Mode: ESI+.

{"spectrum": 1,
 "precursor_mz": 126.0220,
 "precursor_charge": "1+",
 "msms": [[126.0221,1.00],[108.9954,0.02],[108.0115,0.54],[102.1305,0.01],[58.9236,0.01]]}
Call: Best structure, with high confidence: Taurine, NCCS(=O)(=O)O (C2H7NO3S, [M+H]+). Observed at 527 s. Energy setting: 40.
Annotated peaks: m/z 108.0115 C2H6NO2S+ (H2O lost); m/z 126.0221 precursor
Ranked candidates for C2H7NO3S [M+H]+: Taurine, NCCS(=O)(=O)O: 0.90; not listed: 0.10

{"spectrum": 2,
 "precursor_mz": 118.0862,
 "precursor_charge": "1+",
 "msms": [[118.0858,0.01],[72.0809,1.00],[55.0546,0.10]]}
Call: Ion formula C5H12NO2+; adduct and structure open. Observed at 657 s. Energy setting: 40.
Annotated peaks: m/z 55.0546 C4H7+ (CH5NO2 lost); m/z 72.0809 C4H10N+ (CH2O2 lost); m/z 118.0858 precursor

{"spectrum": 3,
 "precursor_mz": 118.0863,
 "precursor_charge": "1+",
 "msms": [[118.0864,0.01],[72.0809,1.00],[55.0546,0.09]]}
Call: Ion formula C5H12NO2+; adduct and structure open. Observed at 633 s. Energy setting: 40.
Annotated peaks: m/z 55.0546 C4H7+ (CH5NO2 lost); m/z 72.0809 C4H10N+ (CH2O2 lost); m/z 118.0864 precursor

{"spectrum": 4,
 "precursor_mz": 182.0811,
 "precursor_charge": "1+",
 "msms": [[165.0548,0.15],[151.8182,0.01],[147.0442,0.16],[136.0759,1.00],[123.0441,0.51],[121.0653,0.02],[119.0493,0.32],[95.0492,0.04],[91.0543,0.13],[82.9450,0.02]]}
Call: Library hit: Tyrosine; C9H11NO3; [M+H]+; NC(Cc1ccc(O)cc1)C(=O)O. Regioisomers cannot be ruled out by MS2. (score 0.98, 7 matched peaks). Observed at 512 s. Energy setting: 40.
Annotated peaks: m/z 91.0543 C7H7+ (C2H5NO3 lost); m/z 95.0492 C6H7O+ (C3H5NO2 lost); m/z 119.0493 C8H7O+ (CH5NO2 lost); m/z 123.0441 C7H7O2+ (C2H5NO lost); m/z 136.0759 C8H10NO+ (CH2O2 lost); m/z 147.0442 C9H7O2+ (H2O + NH3 lost); m/z 165.0548 C9H9O3+ (NH3 lost)

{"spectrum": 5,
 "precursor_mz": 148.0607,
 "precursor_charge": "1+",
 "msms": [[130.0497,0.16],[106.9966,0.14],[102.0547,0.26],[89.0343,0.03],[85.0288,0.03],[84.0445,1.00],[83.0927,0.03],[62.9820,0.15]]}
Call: Best structure, with high confidence: glutamic acid, NC(CCC(=O)O)C(=O)O (C5H9NO4, [M+H]+). Likely class: Carboxylic acids and derivatives. Observed at 678 s. Energy setting: 40.
Annotated peaks: m/z 84.0445 C4H6NO+ (CH2O2 + H2O lost); m/z 102.0547 C4H8NO2+ (CH2O2 lost); m/z 130.0497 C5H8NO3+ (H2O lost)
Ranked candidates for C5H9NO4 [M+H]+: glutamic acid, NC(CCC(=O)O)C(=O)O: 0.91; not listed: 0.09

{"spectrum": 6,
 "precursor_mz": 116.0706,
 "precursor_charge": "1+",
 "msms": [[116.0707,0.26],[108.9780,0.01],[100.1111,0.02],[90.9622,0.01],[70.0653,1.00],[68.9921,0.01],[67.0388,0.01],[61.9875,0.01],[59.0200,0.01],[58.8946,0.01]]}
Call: Ion C5H10NO2+, likely [M+H]+ of C5H9NO2; structure open. Observed at 553 s. Energy setting: 40.
Annotated peaks: m/z 70.0653 C4H8N+ (CH2O2 lost); m/z 116.0707 precursor
Ranked candidates for C5H9NO2 [M+H]+: Proline, O=C(O)C1CCCN1: 0.47; Allylglycine, C=CCC(N)C(=O)O: 0.04; not listed: 0.49

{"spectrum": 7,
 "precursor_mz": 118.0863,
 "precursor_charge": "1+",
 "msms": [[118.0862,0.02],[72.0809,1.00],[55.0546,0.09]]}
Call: Ion formula C5H12NO2+; adduct and structure open. Observed at 541 s. Energy setting: 40.
Annotated peaks: m/z 55.0546 C4H7+ (CH5NO2 lost); m/z 72.0809 C4H10N+ (CH2O2 lost); m/z 118.0862 precursor

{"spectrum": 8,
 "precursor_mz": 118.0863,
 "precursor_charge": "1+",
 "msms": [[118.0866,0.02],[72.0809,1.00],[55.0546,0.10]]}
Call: Ion formula C5H12NO2+; adduct and structure open. Observed at 621 s. Energy setting: 40.
Annotated peaks: m/z 55.0546 C4H7+ (CH5NO2 lost); m/z 72.0809 C4H10N+ (CH2O2 lost); m/z 118.0866 precursor

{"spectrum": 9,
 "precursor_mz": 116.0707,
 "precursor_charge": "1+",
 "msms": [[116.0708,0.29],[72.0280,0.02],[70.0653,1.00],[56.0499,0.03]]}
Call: Ion formula C5H10NO2+; adduct and structure open. Observed at 647 s. Energy setting: 40.
Annotated peaks: m/z 70.0653 C4H8N+ (CH2O2 lost); m/z 116.0708 precursor
Ranked candidates for C5H9NO2 [M+H]+: 2-imino-3-methylbutanoic acid, CC(C)C(=N)C(=O)O: 0.12; Proline, O=C(O)C1CCCN1: 0.09; Allylglycine, C=CCC(N)C(=O)O: 0.05; 2-amino-3-methylbut-3-enoic acid, C=C(C)C(N)C(=O)O: 0.04; not listed: 0.70

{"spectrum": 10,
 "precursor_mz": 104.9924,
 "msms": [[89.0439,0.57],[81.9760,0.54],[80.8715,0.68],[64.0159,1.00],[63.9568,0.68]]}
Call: No annotation. Observed at 638 s. Energy setting: 40.

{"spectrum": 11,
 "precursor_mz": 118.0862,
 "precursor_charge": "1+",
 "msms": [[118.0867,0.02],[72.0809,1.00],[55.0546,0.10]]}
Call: Ion formula C5H12NO2+; adduct and structure open. Observed at 564 s. Energy setting: 40.
Annotated peaks: m/z 55.0546 C4H7+ (CH5NO2 lost); m/z 72.0809 C4H10N+ (CH2O2 lost); m/z 118.0867 precursor

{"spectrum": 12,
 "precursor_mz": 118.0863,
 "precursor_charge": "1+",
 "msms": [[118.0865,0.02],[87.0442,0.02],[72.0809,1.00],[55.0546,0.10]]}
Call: Ion formula C5H12NO2+; adduct and structure open. Observed at 587 s. Energy setting: 40.
Annotated peaks: m/z 55.0546 C4H7+ (CH5NO2 lost); m/z 72.0809 C4H10N+ (CH2O2 lost); m/z 118.0865 precursor

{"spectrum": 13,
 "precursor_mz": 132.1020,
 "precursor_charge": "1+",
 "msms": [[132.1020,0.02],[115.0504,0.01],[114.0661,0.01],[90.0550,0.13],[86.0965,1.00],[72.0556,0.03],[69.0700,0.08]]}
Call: Ion C6H14NO2+, likely [M+H]+ of C6H13NO2; structure open. Observed at 608 s. Energy setting: 40.
Annotated peaks: m/z 69.0700 C5H9+ (CH5NO2 lost); m/z 86.0965 C5H12N+ (CH2O2 lost); m/z 90.0550 C3H8NO2+ (C3H6 lost); m/z 132.1020 precursor
Ranked candidates for C6H13NO2 [M+H]+: Leucine, CC(C)CC(N)C(=O)O: 0.27; Isoleucine, CCC(C)C(N)C(=O)O: 0.06; not listed: 0.67

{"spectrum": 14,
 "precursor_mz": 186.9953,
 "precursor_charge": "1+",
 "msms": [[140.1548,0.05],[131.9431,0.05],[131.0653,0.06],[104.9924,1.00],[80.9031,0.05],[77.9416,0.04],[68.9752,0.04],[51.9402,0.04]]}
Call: Unassigned. Observed at 664 s. Energy setting: 40.

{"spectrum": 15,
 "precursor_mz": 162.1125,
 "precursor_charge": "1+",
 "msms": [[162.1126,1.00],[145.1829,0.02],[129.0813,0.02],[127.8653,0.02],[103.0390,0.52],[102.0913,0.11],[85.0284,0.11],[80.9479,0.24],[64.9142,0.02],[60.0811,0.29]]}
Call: Ion formula C7H16NO3+; adduct and structure open. Observed at 579 s. Energy setting: 40.
Annotated peaks: m/z 60.0811 C3H10N+ (C4H6O3 lost); m/z 85.0284 C4H5O2+ (C3H11NO lost); m/z 102.0913 C5H12NO+ (C2H4O2 lost); m/z 103.0390 C4H7O3+ (C3H9N lost); m/z 162.1126 precursor

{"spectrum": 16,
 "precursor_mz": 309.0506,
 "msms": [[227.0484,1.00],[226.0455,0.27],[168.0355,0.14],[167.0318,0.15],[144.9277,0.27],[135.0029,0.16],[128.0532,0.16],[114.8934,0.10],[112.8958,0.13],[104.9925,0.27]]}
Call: Unknown. Observed at 514 s. Energy setting: 40.

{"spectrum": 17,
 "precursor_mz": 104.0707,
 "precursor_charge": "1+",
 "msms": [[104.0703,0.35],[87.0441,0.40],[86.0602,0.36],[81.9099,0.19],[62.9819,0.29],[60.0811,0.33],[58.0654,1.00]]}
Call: Ion C4H10NO2+, likely [M+H]+ of C4H9NO2; structure open. Observed at 569 s. Energy setting: 40.
Annotated peaks: m/z 58.0654 C3H8N+ (CH2O2 lost); m/z 60.0811 C3H10N+ (CO2 lost); m/z 86.0602 C4H8NO+ (H2O lost); m/z 87.0441 C4H7O2+ (NH3 lost); m/z 104.0703 precursor

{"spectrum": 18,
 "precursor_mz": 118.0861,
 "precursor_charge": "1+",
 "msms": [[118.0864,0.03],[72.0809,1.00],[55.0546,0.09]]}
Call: Ion formula C5H12NO2+; adduct and structure open. Observed at 507 s. Energy setting: 40.
Annotated peaks: m/z 55.0546 C4H7+ (CH5NO2 lost); m/z 72.0809 C4H10N+ (CH2O2 lost); m/z 118.0864 precursor

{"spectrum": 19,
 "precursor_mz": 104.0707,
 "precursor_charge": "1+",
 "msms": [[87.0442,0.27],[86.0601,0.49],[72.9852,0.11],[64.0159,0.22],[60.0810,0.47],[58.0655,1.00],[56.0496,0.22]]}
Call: Ion C4H10NO2+, likely [M+H]+ of C4H9NO2; structure open. Observed at 550 s. Energy setting: 40.
Annotated peaks: m/z 56.0496 C3H6N+ (CH4O2 lost); m/z 58.0655 C3H8N+ (CH2O2 lost); m/z 60.0810 C3H10N+ (CO2 lost); m/z 86.0601 C4H8NO+ (H2O lost); m/z 87.0442 C4H7O2+ (NH3 lost)

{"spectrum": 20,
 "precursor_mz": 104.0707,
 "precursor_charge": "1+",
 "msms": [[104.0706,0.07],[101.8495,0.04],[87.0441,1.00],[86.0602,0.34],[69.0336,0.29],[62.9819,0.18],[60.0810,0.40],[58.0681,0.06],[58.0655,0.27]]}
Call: Ion C4H10NO2+, likely [M+H]+ of C4H9NO2; structure open. Observed at 660 s. Energy setting: 40.
Annotated peaks: m/z 58.0655 C3H8N+ (CH2O2 lost); m/z 60.0810 C3H10N+ (CO2 lost); m/z 69.0336 C4H5O+ (H2O + NH3 lost); m/z 86.0602 C4H8NO+ (H2O lost); m/z 87.0441 C4H7O2+ (NH3 lost); m/z 104.0706 precursor
Ranked candidates for C4H9NO2 [M+H]+: gamma-Aminobutyric acid, NCCCC(=O)O: 0.29; 3-Aminobutanoic acid, CC(N)CC(=O)O: 0.04; not listed: 0.67

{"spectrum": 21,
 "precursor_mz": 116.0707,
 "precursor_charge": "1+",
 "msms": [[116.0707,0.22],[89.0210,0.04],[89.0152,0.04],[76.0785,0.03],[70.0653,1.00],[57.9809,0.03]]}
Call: Ion C5H10NO2+, likely [M+H]+ of C5H9NO2; structure open. Observed at 527 s. Energy setting: 40.
Annotated peaks: m/z 70.0653 C4H8N+ (CH2O2 lost); m/z 116.0707 precursor
Ranked candidates for C5H9NO2 [M+H]+: Proline, O=C(O)C1CCCN1: 0.34; Allylglycine, C=CCC(N)C(=O)O: 0.05; not listed: 0.61

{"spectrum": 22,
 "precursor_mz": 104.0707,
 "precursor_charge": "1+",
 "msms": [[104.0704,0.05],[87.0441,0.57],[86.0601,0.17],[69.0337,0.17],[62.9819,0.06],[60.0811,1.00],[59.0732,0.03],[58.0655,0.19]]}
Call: Ion formula C4H10NO2+; adduct and structure open. Observed at 647 s. Energy setting: 40.
Annotated peaks: m/z 58.0655 C3H8N+ (CH2O2 lost); m/z 60.0811 C3H10N+ (CO2 lost); m/z 69.0337 C4H5O+ (H2O + NH3 lost); m/z 86.0601 C4H8NO+ (H2O lost); m/z 87.0441 C4H7O2+ (NH3 lost); m/z 104.0704 precursor

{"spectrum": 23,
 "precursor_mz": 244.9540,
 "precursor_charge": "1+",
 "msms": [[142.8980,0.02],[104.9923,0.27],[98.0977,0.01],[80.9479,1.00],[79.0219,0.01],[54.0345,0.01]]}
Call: Unassigned. Observed at 524 s. Energy setting: 40.

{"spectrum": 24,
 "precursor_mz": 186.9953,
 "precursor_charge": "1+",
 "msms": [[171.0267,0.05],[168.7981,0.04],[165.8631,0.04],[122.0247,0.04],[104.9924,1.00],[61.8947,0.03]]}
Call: No confident match or formula. Observed at 530 s. Energy setting: 40.

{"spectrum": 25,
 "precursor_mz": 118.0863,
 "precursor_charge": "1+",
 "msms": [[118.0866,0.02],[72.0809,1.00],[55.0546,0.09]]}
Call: Ion formula C5H12NO2+; adduct and structure open. Observed at 680 s. Energy setting: 40.
Annotated peaks: m/z 55.0546 C4H7+ (CH5NO2 lost); m/z 72.0809 C4H10N+ (CH2O2 lost); m/z 118.0866 precursor

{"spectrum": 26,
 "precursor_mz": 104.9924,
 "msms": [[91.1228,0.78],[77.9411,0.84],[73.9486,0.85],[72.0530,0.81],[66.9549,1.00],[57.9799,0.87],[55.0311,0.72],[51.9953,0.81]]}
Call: Unassigned. Observed at 677 s. Energy setting: 40.

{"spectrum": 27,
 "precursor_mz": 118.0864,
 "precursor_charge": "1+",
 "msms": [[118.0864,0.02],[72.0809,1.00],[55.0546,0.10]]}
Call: Ion formula C5H12NO2+; adduct and structure open. Observed at 669 s. Energy setting: 40.
Annotated peaks: m/z 55.0546 C4H7+ (CH5NO2 lost); m/z 72.0809 C4H10N+ (CH2O2 lost); m/z 118.0864 precursor

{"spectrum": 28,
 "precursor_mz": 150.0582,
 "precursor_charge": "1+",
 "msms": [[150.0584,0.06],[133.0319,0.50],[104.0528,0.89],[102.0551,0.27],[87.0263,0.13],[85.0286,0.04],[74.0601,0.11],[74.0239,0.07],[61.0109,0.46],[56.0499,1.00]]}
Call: Methionine, C5H11NO2S, [M+H]+, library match (level 2). SMILES CSCCC(N)C(=O)O. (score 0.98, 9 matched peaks). Observed at 497 s. Energy setting: 40.
Annotated peaks: m/z 56.0499 C3H6N+ (C2H6O2S lost); m/z 61.0109 C2H5S+ (C3H7NO2 lost); m/z 74.0239 C2H4NO2+ (C3H8S lost); m/z 74.0601 C3H8NO+ (C2H4OS lost); m/z 85.0286 C4H5O2+ (CH7NS lost); m/z 87.0263 C4H7S+ (CH5NO2 lost); m/z 102.0551 C4H8NO2+ (CH4S lost); m/z 104.0528 C4H10NS+ (CH2O2 lost); m/z 133.0319 C5H9O2S+ (NH3 lost); m/z 150.0584 precursor

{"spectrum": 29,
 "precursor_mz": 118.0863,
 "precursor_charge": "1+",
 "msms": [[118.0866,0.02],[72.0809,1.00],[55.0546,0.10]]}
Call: Ion formula C5H12NO2+; adduct and structure open. Observed at 519 s. Energy setting: 40.
Annotated peaks: m/z 55.0546 C4H7+ (CH5NO2 lost); m/z 72.0809 C4H10N+ (CH2O2 lost); m/z 118.0866 precursor

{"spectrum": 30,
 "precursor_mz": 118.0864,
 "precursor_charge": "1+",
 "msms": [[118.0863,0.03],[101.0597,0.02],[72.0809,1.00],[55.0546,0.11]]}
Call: Ion formula C5H12NO2+; adduct and structure open. Observed at 644 s. Energy setting: 40.
Annotated peaks: m/z 55.0546 C4H7+ (CH5NO2 lost); m/z 72.0809 C4H10N+ (CH2O2 lost); m/z 118.0863 precursor

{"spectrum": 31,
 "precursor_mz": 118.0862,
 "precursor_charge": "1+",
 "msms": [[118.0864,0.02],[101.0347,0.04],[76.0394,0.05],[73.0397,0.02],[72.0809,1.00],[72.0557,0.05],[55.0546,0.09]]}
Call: Ion formula C5H12NO2+; adduct and structure open. Observed at 610 s. Energy setting: 40.
Annotated peaks: m/z 55.0546 C4H7+ (CH5NO2 lost); m/z 72.0809 C4H10N+ (CH2O2 lost); m/z 76.0394 C2H6NO2+ (C3H6 lost); m/z 118.0864 precursor

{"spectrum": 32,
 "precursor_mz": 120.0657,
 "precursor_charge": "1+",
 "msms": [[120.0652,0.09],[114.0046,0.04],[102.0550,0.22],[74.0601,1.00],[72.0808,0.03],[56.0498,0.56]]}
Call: Ion C4H10NO3+, likely [M+H]+ of C4H9NO3; structure open. Likely class: Carboxylic acids and derivatives. Observed at 589 s. Energy setting: 40.
Annotated peaks: m/z 56.0498 C3H6N+ (CH2O2 + H2O lost); m/z 74.0601 C3H8NO+ (CH2O2 lost); m/z 102.0550 C4H8NO2+ (H2O lost); m/z 120.0652 precursor

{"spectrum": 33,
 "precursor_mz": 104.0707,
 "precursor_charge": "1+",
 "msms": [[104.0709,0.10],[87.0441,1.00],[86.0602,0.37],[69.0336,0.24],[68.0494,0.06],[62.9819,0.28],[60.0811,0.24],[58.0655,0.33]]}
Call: Formula C4H9NO2, ion [M+H]+. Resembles gamma-Aminobutyric acid (NCCCC(=O)O) but not peak for peak; possibly an isomer. Alternative with the same formula: 3-aminoisobutanoic acid (CC(CN)C(=O)O). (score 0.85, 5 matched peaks). Observed at 686 s. Energy setting: 40.
Annotated peaks: m/z 60.0811 C3H10N+ (CO2 lost); m/z 68.0494 C4H6N+ (2 H2O lost); m/z 69.0336 C4H5O+ (H2O + NH3 lost); m/z 86.0602 C4H8NO+ (H2O lost); m/z 87.0441 C4H7O2+ (NH3 lost); m/z 104.0709 precursor

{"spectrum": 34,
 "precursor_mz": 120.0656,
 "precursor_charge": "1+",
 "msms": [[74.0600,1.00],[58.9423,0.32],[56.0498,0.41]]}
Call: Ion C4H10NO3+, likely [M+H]+ of C4H9NO3; structure open. Observed at 618 s. Energy setting: 40.
Annotated peaks: m/z 56.0498 C3H6N+ (CH2O2 + H2O lost); m/z 74.0600 C3H8NO+ (CH2O2 lost)
Ranked candidates for C4H9NO3 [M+H]+: threonine, CC(O)C(N)C(=O)O: 0.34; 2-amino-2-hydroxybutanoic acid, CCC(N)(O)C(=O)O: 0.06; not listed: 0.60

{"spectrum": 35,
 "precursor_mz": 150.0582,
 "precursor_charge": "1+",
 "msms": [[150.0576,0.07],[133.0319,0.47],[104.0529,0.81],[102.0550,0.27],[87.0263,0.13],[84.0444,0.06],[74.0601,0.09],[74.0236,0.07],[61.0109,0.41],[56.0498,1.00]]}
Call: [M+H]+, C5H11NO2S, CSCCC(N)C(=O)O, Methionine [level 2] No standard was run, so an isomer is possible. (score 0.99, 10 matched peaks). Observed at 509 s. Energy setting: 40.
Annotated peaks: m/z 56.0498 C3H6N+ (C2H6O2S lost); m/z 61.0109 C2H5S+ (C3H7NO2 lost); m/z 74.0236 C2H4NO2+ (C3H8S lost); m/z 74.0601 C3H8NO+ (C2H4OS lost); m/z 84.0444 C4H6NO+ (CH6OS lost); m/z 87.0263 C4H7S+ (CH5NO2 lost); m/z 102.0550 C4H8NO2+ (CH4S lost); m/z 104.0529 C4H10NS+ (CH2O2 lost); m/z 133.0319 C5H9O2S+ (NH3 lost); m/z 150.0576 precursor

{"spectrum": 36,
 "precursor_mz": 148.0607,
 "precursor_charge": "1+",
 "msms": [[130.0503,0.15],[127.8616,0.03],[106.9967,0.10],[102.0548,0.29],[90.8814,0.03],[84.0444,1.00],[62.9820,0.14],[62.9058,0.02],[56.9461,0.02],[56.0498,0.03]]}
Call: Best structure, with high confidence: glutamic acid, NC(CCC(=O)O)C(=O)O (C5H9NO4, [M+H]+). Likely class: Carboxylic acids and derivatives. Observed at 654 s. Energy setting: 40.
Annotated peaks: m/z 84.0444 C4H6NO+ (CH2O2 + H2O lost); m/z 102.0548 C4H8NO2+ (CH2O2 lost); m/z 130.0503 C5H8NO3+ (H2O lost)
Ranked candidates for C5H9NO4 [M+H]+: glutamic acid, NC(CCC(=O)O)C(=O)O: 0.91; not listed: 0.09

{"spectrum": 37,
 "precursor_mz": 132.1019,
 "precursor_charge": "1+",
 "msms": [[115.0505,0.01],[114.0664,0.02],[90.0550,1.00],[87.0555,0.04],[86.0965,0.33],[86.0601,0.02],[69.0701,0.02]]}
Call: Ion C6H14NO2+, likely [M+H]+ of C6H13NO2; structure open. Observed at 585 s. Energy setting: 40.
Annotated peaks: m/z 86.0965 C5H12N+ (CH2O2 lost); m/z 90.0550 C3H8NO2+ (C3H6 lost)

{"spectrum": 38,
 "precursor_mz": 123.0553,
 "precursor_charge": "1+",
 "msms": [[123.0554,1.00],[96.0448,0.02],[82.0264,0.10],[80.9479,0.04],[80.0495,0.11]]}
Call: Ion formula C6H7N2O+; adduct and structure open. Observed at 613 s. Energy setting: 40.
Annotated peaks: m/z 80.0495 C5H6N+ (HNCO lost); m/z 96.0448 C5H6NO+ (HCN lost); m/z 123.0554 precursor

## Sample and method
Organism or sample type: Mus musculus
Acquired on: Thermo Q Exactive Plus Orbitrap
Sample: material: bone marrow-derived macrophages; genotype: wild type; time: 16 hours; treatment: IL-4; dose: 20 ng/mL; chromatography: HILIC; XBridge Amide (100 x 4.6mm, 3.5um)
Project: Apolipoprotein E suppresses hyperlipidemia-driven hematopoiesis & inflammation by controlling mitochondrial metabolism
